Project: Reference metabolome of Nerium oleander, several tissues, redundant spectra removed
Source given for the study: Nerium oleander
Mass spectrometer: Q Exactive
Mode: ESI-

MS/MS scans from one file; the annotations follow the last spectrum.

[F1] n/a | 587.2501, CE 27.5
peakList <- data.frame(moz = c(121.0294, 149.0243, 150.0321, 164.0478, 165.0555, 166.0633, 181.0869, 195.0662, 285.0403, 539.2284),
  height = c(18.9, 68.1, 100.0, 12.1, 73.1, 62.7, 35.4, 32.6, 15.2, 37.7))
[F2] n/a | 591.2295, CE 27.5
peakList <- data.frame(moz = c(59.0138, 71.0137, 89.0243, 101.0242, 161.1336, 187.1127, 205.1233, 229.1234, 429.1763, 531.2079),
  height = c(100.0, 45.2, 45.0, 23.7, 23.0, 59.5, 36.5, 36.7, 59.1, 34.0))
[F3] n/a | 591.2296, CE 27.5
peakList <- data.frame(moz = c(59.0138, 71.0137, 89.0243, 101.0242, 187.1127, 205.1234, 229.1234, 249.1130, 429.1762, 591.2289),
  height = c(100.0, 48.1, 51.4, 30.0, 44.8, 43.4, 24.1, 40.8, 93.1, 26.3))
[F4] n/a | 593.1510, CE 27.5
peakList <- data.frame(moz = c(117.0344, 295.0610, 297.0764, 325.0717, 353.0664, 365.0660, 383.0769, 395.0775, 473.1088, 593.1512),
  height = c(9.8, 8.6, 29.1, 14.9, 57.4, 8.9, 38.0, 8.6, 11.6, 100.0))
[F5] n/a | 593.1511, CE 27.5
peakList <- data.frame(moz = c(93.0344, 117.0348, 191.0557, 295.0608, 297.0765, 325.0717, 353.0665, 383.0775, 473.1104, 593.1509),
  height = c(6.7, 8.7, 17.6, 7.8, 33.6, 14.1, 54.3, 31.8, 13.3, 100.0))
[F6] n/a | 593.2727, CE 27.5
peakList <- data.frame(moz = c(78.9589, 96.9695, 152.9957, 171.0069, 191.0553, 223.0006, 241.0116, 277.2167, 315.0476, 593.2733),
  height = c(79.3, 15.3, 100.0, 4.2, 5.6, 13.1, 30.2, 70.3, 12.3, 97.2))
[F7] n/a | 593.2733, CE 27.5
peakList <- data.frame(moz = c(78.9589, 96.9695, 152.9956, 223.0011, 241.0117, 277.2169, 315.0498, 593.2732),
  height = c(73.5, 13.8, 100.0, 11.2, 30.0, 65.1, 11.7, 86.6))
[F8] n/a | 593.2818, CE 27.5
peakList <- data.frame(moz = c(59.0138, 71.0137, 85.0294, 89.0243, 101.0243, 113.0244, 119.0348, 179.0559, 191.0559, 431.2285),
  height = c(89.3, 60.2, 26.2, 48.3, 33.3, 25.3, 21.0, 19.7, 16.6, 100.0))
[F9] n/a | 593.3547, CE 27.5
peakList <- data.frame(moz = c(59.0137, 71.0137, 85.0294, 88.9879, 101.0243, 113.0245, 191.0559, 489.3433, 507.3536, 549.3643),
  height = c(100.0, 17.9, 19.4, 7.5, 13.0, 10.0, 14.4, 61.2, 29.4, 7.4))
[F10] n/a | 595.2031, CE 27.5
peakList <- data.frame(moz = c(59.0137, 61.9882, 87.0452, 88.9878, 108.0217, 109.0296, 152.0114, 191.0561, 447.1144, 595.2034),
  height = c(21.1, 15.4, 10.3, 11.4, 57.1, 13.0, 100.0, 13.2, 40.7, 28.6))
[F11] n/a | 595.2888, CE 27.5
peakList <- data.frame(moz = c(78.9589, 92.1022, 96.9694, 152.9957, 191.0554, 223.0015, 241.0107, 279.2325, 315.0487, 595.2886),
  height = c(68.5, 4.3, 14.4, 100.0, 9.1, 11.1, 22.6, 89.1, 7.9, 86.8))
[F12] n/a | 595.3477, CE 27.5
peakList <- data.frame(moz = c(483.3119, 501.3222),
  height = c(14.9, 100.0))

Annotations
F1 (587.2501): Likely formula C31H40O11 ([M-H]-, ion C31H39O11-). Class: Dibenzylbutane lignans.
Peaks:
  121.0294 C7H5O2-
  149.0243 C8H5O3-
  150.0321 C8H6O3-•
  164.0478 C9H8O3-•
  165.0555 C9H9O3-
  166.0633 C9H10O3-•
  181.0869 C10H13O3-
  195.0662 C10H11O4-
  285.0403 C15H9O6-
  539.2284 C30H35O9- (CH4O2 lost)
F2 (591.2295): Composition C26H39O15-; not identified further.
Peaks:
  59.0138 C2H3O2-
  71.0137 C3H3O2-
  89.0243 C3H5O3-
  101.0242 C4H5O3-
  161.1336 C12H17-
  187.1127 C13H15O-
  205.1233 C13H17O2-
  229.1234 C15H17O2-
  429.1763 C20H29O10-
  531.2079 C24H35O13- (C2H4O2 lost)
F3 (591.2296): Composition C26H39O15-; not identified further.
Peaks:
  59.0138 C2H3O2-
  71.0137 C3H3O2-
  89.0243 C3H5O3-
  101.0242 C4H5O3-
  187.1127 C13H15O-
  205.1234 C13H17O2-
  229.1234 C15H17O2-
  249.1130 C14H17O4-
  429.1762 C20H29O10-
  591.2289 C26H39O15- precursor
F4 (593.1510): Neutral formula C27H30O15 ([M-H]-); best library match Vicenin 2, SMILES O=c1cc(-c2ccc(O)cc2)oc2c(C3OC(CO)C(O)C(O)C3O)c(O)c(C3OC(CO)C(O)C(O)C3O)c(O)c12. Class: Phenylpropanoids and polyketides > Flavonoids.
Peaks:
  117.0344 C8H5O-
  295.0610 C17H11O5-
  297.0764 C17H13O5-
  325.0717 C18H13O6-
  353.0664 C19H13O7-
  365.0660 C20H13O7-
  383.0769 C20H15O8-
  395.0775 C21H15O8-
  473.1088 C23H21O11-
  593.1512 C27H29O15- precursor
F5 (593.1511): Vicenin 2, C27H30O15, [M-H]-, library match (level 2). SMILES O=c1cc(-c2ccc(O)cc2)oc2c(C3OC(CO)C(O)C(O)C3O)c(O)c(C3OC(CO)C(O)C(O)C3O)c(O)c12. Belongs to Phenylpropanoids and polyketides > Flavonoids.
Peaks:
  93.0344 C6H5O- (piece *c1ccc(O)cc1)
  117.0348 C8H5O-
  295.0608 C17H11O5-
  297.0765 C17H13O5-
  325.0717 C18H13O6-
  353.0665 C19H13O7-
  383.0775 C20H15O8-
  593.1509 C27H29O15- precursor
F6 (593.2727): Lipid: LPI 18:3 (C27H47O12P, [M-H]-).
Peaks:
  78.9589 O3P-
  96.9695 H2O4P-
  152.9957 C3H6O5P-
  171.0069 C3H8O6P-
  191.0553 C7H11O6-
  223.0006 C6H8O7P-
  241.0116 C6H10O8P-
  277.2167 C18H29O2-
  315.0476 C9H16O10P-
  593.2733 C27H46O12P- precursor
F7 (593.2733): Level 3: LPI 18:3 | C27H47O12P | [M-H]-.
Peaks:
  78.9589 O3P-
  96.9695 H2O4P-
  152.9956 C3H6O5P-
  223.0011 C6H8O7P-
  241.0117 C6H10O8P-
  277.2169 C18H29O2-
  315.0498 C16H11O7-
  593.2732 C27H46O12P- precursor
F8 (593.2818): Composition C27H45O14-; not identified further.
Peaks:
  59.0138 C2H3O2-
  71.0137 C3H3O2-
  85.0294 C4H5O2-
  89.0243 C3H5O3-
  101.0243 C4H5O3-
  113.0244 C5H5O3-
  119.0348 C4H7O4-
  179.0559 C6H11O6-
  191.0559 C7H11O6-
  431.2285 C21H35O9-
F9 (593.3547): Likely formula C29H54O12 ([M-H]-, ion C29H53O12-).
Peaks:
  59.0137 C2H3O2-
  71.0137 C3H3O2-
  85.0294 C4H5O2-
  88.9879 C2HO4-
  101.0243 C4H5O3-
  113.0245 C5H5O3-
  191.0559 C7H11O6-
  489.3433 C26H49O8-
  507.3536 C26H51O9- (C3H2O3 lost)
  549.3643 C28H53O10- (CO2 lost)
F10 (595.2031): Composition C28H35O14-; not identified further.
Peaks:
  59.0137 C2H3O2-
  87.0452 C4H7O2-
  88.9878 C2HO4-
  108.0217 C6H4O2-•
  109.0296 C6H5O2-
  152.0114 C7H4O4-•
  191.0561 C7H11O6-
  447.1144 C18H23O13-
  595.2034 C28H35O14- precursor
F11 (595.2888): lysophosphatidylinositol; LPI 18:2; C27H49O12P; [M-H]-.
Peaks:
  78.9589 O3P-
  96.9694 H2O4P-
  152.9957 C3H6O5P-
  191.0554 C7H11O6-
  223.0015 C6H8O7P-
  241.0107 C6H10O8P-
  279.2325 C18H31O2-
  315.0487 C9H16O10P-
  595.2886 C27H48O12P- precursor
F12 (595.3477): Composition C32H51O10-; not identified further.
Peaks:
  483.3119 C30H43O5-
  501.3222 C30H45O6- (C2H6O4 lost)
